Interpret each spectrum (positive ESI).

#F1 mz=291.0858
{"peaks": [[90.949, 6], [123.044, 61, "C7H7O2+"], [131.002, 7], [134.975, 6], [139.039, 100, "C7H7O3+"], [140.043, 9], [147.043, 31, "C9H7O2+"], [151.077, 6], [161.060, 20, "C10H9O2+"], [164.984, 21], [165.054, 6, "C9H9O3+"], [177.056, 8], [179.072, 9], [207.049, 5], [207.065, 9, "C11H11O4+ (C4H4O2 lost)"]]}
Call: [M+H]+, C15H14O6, Oc1cc(O)c2c(c1)OC(c1ccc(O)c(O)c1)C(O)C2, epicatechin [level 2] The spectrum does not separate it from 3`,4,4`,5,7-Pentahydroxyflavan (Oc1cc(O)c2c(c1)OC(c1ccc(O)c(O)c1)CC2O). Class: Flavonoids. Elutes at 1.6 min.

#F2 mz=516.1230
{"peaks": [[163.039, 100, "C9H7O3+"], [164.042, 14], [203.026, 4], [215.021, 6], [237.027, 5], [255.018, 6], [273.030, 12], [303.072, 4, "C19H9F2N2+"], [323.048, 4], [341.054, 5], [371.066, 5], [393.055, 4], [411.063, 5], [429.073, 15, "C21H10FN6O4+ (C4H6FN lost)"]]}
Call: Level 4: C25H16F2N7O4+. Elutes at 2.1 min.

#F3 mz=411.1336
{"peaks": [[73.028, 6, "C3H5O2+"], [92.049, 12, "C6H6N+"], [93.057, 4], [94.063, 4], [108.044, 46, "C6H6NO+"], [109.048, 6], [110.061, 4, "C6H8NO+"], [118.065, 4, "C8H8N+"], [121.053, 13, "C7H7NO+•"], [122.059, 10, "C7H8NO+"], [124.087, 56, "C6H10N3+"], [125.088, 4], [133.050, 4], [134.060, 5, "C8H8NO+"], [135.065, 3], [136.077, 4], [148.054, 2], [148.075, 3, "C9H10NO+"], [149.010, 3], [156.012, 35, "C6H6NO2S+"], [186.034, 26], [204.042, 85], [205.049, 12, "C11H9O4+"], [206.045, 3], [206.080, 5], [207.096, 3], [208.097, 10, "C11H14NO3+"], [213.113, 4, "C12H13N4+"], [224.091, 60, "C11H14NO4+"], [225.096, 9], [226.106, 3], [240.087, 7, "C11H14NO5+"], [279.088, 8, "C15H11N4O2+"], [288.055, 31, "C11H14NO6S+"], [289.056, 6], [411.134, 100, "precursor"]]}
Call: Likely formula C17H22N4O6S ([M+H]+, ion C17H23N4O6S+). Elutes at 1.7 min.
Candidates for C17H22N4O6S [M+H]+, with the chance of each: Cc1cc(C)nc(NS(=O)(=O)c2ccc(NC3OCC(O)C(O)C3O)cc2)n1 (in silico) 0.16 | Cc1cc(C)nc(NS(=O)(=O)c2ccc(NC3OC(CO)C(O)C3O)cc2)n1 (in silico) 0.04 | not listed 0.80

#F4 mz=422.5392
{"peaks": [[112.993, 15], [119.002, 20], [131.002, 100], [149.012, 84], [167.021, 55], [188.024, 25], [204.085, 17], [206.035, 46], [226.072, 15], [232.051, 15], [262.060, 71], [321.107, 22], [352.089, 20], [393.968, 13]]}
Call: Unknown. Elutes at 0.8 min.

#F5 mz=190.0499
{"peaks": [[89.039, 6, "C7H5+"], [116.049, 25, "C8H6N+ (C2H2O3 lost)"], [134.061, 3, "C8H8NO+ (C2O2 lost)"], [134.974, 1], [144.044, 18, "C9H6NO+ (CH2O2 lost)"], [145.046, 1], [162.055, 100, "C9H8NO2+ (CO lost)"], [163.058, 8]]}
Call: C10H7NO3, seen as [M+H]+. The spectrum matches Kynurenic acid, O=C(O)c1cc(=O)c2ccccc2[nH]1 (MSI level 2). Compound class: Organoheterocyclic compounds / Quinolines and derivatives. Elutes at 1.3 min.

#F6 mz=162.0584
{"peaks": [[73.011, 17, "C3H5S+ (C3H7NO2 lost)"], [74.026, 5], [84.044, 6, "C4H6NO+ (C2H6OS lost)"], [91.056, 10], [95.051, 24], [100.022, 21, "C4H6NS+ (C2H6O2 lost)"], [102.056, 11], [107.058, 20], [112.023, 6], [114.001, 7, "C4H4NOS+ (C2H8O lost)"], [116.051, 9], [119.052, 6, "C5H11OS+ (HNCO lost)"], [123.045, 8], [128.016, 100, "C5H6NOS+ (CH6O lost)"], [128.073, 6], [129.024, 97], [130.025, 10], [131.022, 10], [135.057, 7], [149.066, 8], [160.043, 30], [162.056, 6]]}
Call: Composition C6H12NO2S+; not identified further. Likely class: Carboxylic acids and derivatives. Elutes at 0.4 min.
Candidates for C6H11NO2S [M+H]+, with the chance of each: 2-methyl-1,3-thiazinane-4-carboxylic acid, CC1NC(C(=O)O)CCS1 0.08 | 2-(ethenylamino)-4-sulfanylbutanoic acid, C=CNC(CCS)C(=O)O 0.03 | 2-amino-4-ethenylsulfanylbutanoic acid, C=CSCCC(N)C(=O)O 0.03 | not listed 0.86

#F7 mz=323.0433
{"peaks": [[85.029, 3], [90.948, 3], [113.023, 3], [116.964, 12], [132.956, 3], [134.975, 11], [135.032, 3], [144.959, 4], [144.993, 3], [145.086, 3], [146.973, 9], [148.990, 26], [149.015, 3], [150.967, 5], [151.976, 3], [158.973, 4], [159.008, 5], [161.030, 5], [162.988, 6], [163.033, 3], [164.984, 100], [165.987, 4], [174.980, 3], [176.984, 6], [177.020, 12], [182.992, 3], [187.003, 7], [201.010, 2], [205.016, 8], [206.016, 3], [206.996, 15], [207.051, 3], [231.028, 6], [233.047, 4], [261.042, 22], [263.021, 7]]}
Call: Unassigned. Elutes at 1.2 min.

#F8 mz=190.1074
{"peaks": [[67.056, 22], [68.052, 7], [70.068, 8], [71.050, 6, "C4H7O+"], [84.081, 63, "C5H10N+"], [85.065, 100, "C5H9O+"], [86.070, 9], [95.049, 14, "C6H7O+ (C2H9NO3 lost)"], [98.980, 8], [102.091, 31, "C5H12NO+ (C3H4O3 lost)"], [112.075, 8, "C6H10NO+ (C2H6O3 lost)"], [131.008, 6], [131.071, 5], [135.049, 6], [136.955, 6], [144.102, 14, "C7H14NO2+ (CH2O2 lost)"], [146.973, 6], [147.010, 7], [147.034, 10], [148.097, 18, "C6H14NO3+ (C2H2O lost)"], [149.012, 7], [162.056, 6], [163.004, 9], [164.985, 7]]}
Call: Composition C8H16NO4+; not identified further. Elutes at 0.4 min.

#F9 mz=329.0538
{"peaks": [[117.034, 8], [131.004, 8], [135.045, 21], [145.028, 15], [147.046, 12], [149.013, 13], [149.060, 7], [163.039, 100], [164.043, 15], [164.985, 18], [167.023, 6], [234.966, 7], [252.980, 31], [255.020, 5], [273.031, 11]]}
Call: Not annotated. Elutes at 2.0 min.

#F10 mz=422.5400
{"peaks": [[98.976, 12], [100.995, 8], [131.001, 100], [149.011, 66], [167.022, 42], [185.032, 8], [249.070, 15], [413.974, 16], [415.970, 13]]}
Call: No confident match or formula. Elutes at 1.9 min.

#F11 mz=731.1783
{"peaks": [[131.002, 1], [145.031, 1], [149.014, 2], [163.039, 44, "C9H7O3+"], [164.043, 6], [185.023, 1], [199.095, 2], [215.055, 1], [216.058, 1], [301.092, 1], [359.082, 3], [361.038, 1], [374.075, 7], [375.126, 16, "C14H24NaO10+"], [376.129, 3], [377.085, 100, "C16H18NaO9+"], [378.090, 20], [379.083, 3], [405.068, 2], [411.062, 2], [429.072, 4], [449.199, 2], [585.118, 2], [586.120, 1], [622.026, 10], [644.004, 2], [729.161, 2]]}
Call: Composition C32H36NaO18+; not identified further. Likely class: Organooxygen compounds. Elutes at 2.1 min.

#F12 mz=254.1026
{"peaks": [[74.025, 7], [91.055, 31, "C7H7+"], [115.053, 15, "C9H7+"], [117.069, 25, "C9H9+"], [118.070, 11], [119.048, 6], [127.057, 5], [128.062, 15, "C10H8+•"], [129.069, 100, "C10H9+"], [130.076, 13], [135.080, 57, "C9H11O+"], [143.072, 8], [144.080, 78, "C10H10N+"], [145.065, 23, "C10H9O+"], [146.097, 26, "C10H12N+"], [154.066, 18], [155.034, 6, "C7H7O4+ (C5H9NO lost)"], [155.059, 15, "C7H9NO3+•"], [162.093, 9], [170.024, 8], [172.076, 93, "C11H10NO+ (CH6O4 lost)"], [173.061, 20, "C11H9O2+ (CH7NO3 lost)"], [188.037, 10], [190.086, 44, "C11H12NO2+ (CH2O2 + H2O lost)"], [208.096, 7, "C11H14NO3+ (CH2O2 lost)"], [218.080, 7]]}
Call: Likely formula C12H15NO5 ([M+H]+, ion C12H16NO5+). Elutes at 1.1 min.
Candidates for C12H15NO5 [M+H]+, with the chance of each: 4-amino-2-benzyl-2-hydroxypentanedioic acid, NC(CC(O)(Cc1ccccc1)C(=O)O)C(=O)O 0.30 | NC(C(=O)O)C(O)C(Cc1ccccc1)C(=O)O (in silico) 0.04 | 3-amino-2-hydroxy-2-(2-phenylethyl)butanedioic acid, NC(C(=O)O)C(O)(CCc1ccccc1)C(=O)O 0.04 | not listed 0.62

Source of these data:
Source given for the study: food metagenome
Instrument: maXis
Study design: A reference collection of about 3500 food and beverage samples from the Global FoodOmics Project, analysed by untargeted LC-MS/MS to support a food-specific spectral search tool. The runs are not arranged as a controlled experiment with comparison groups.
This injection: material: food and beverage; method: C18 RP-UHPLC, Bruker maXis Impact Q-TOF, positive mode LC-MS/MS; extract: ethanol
Project: Global Foodomics dataset 3500
Keywords: food
